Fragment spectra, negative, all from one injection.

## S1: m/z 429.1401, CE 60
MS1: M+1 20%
• 59.0139 <11> <C2H3O2->
• 71.0138 <6> <C3H3O2->
• 85.0297 <3>
• 89.0245 <2>
• 89.0400 <2>
• 93.0351 <2>
• 101.0247 <2>
• 117.0347 <79> <C8H5O->
• 118.0382 <2>
• 119.0503 <14> <C8H7O->
• 121.0510 <2>
• 134.0708 <1>
• 145.0296 <100> <C9H5O2->
• 146.0332 <4>
• 163.0404 <18> <C9H7O3->
• 179.1909 <1>
• 205.0501 <2>
• 265.0728 <3>
• 278.2016 <1>
• 376.3700 <1>
• 429.1421 <9> <precursor>
Likely formula C19H26O11 ([M-H]-, ion C19H25O11-). RT 4.6 min.
Possible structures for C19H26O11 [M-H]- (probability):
- O=C(C=Cc1ccc(O)cc1)OCC1OC(OCC(O)C(O)CO)C(O)C(O)C1O (in silico) 0.09
- O=C(C=Cc1ccc(O)cc1)OC1C(CO)OC(OCC(O)C(O)CO)C(O)C1O (in silico) 0.04
- not listed 0.87

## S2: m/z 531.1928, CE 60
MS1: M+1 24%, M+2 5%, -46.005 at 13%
• 59.0139 <100> <C2H3O2->
• 71.0139 <43> <C3H3O2->
• 73.0296 <41> <C3H5O2->
• 83.0140 <6> <C4H3O2->
• 85.0296 <19> <C4H5O2->
• 85.0658 <4> <C5H9O->
• 89.0245 <17> <C3H5O3->
• 101.0245 <27> <C4H5O3->
• 103.0403 <3>
• 113.0244 <11> <C5H5O3->
• 115.0402 <3>
• 119.0352 <7> <C4H7O4->
• 133.0508 <18> <C5H9O4->
• 139.0403 <5> <C7H7O3->
• 151.0609 <11> <C5H11O5->
• 161.0460 <6> <C6H9O5->
• 175.0612 <17> <C7H11O5->
• 179.0563 <4>
• 217.0720 <4>
• 295.1037 <28> <C11H19O9->
• 313.1143 <13> <C11H21O10->
• 355.1266 <4>
The ion is C20H35O16-. RT 4.5 min.

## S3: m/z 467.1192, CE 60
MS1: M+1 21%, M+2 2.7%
• 69.0347 <7> <C4H5O->
• 75.0218 <5>
• 95.0140 <9> <C5H3O2->
• 97.0295 <8> <C5H5O2->
• 107.0140 <32>
• 123.0090 <15>
• 123.0453 <63> <C7H7O2->
• 124.0168 <22> <C6H4O3-•>
• 125.0246 <100> <C6H5O3->
• 145.0301 <10> <C9H5O2->
• 153.0557 <40> <C8H9O3->
• 169.0144 <77> <C7H5O5->
• 190.2211 <7>
• 229.0137 <6>
• 300.9988 <40>
• 313.0576 <35> <C13H13O9->
• 467.1181 <12> <precursor>
The ion is C21H23O12-. Class: Organooxygen compounds. RT 4.6 min.

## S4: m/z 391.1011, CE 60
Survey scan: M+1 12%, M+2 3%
• 59.0139 <29> <C2H3O2->
• 71.0138 <12> <C3H3O2->
• 72.9353 <2>
• 78.9592 <100> <O3P->
• 85.0659 <9> <C5H9O->
• 89.0247 <4>
• 96.9696 <58> <H2O4P->
• 101.0245 <4> <C4H5O3->
• 110.8745 <3>
• 113.0252 <5> <C5H5O3->
• 119.0350 <3>
• 125.0247 <4>
• 128.9238 <3>
• 131.0714 <25> <C6H11O3->
• 263.0531 <3>
• 293.1248 <58> <C12H21O8->
Ion formula probably C12H24O12P-. RT 4.5 min.

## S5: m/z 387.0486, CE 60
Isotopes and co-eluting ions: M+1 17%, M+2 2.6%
• 59.0139 <3>
• 71.0139 <1>
• 78.9592 <100> <O3P->
• 85.0295 <1>
• 93.0348 <3>
• 96.9697 <55> <H2O4P->
• 109.0295 <2>
• 123.0453 <2>
• 137.0247 <6> <C7H5O3->
• 177.0195 <1>
• 289.0736 <3>
Likely formula C15H17O10P ([M-H]-, ion C15H16O10P-). RT 4.6 min.

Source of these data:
Acquired on: Thermo Q Exactive Orbitrap
Preparation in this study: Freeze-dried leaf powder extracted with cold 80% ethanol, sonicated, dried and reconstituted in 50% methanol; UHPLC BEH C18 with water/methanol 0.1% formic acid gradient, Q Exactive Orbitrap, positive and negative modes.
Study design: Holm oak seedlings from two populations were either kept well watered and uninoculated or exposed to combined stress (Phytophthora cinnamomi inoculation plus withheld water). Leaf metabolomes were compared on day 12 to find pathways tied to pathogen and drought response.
Sample: method: negative mode; run type: pooled QC; chromatography: Reversed phase; ACQUITY UPLC BEH C18 (100 x 2.1mm,1.7um); material: Plant
Study: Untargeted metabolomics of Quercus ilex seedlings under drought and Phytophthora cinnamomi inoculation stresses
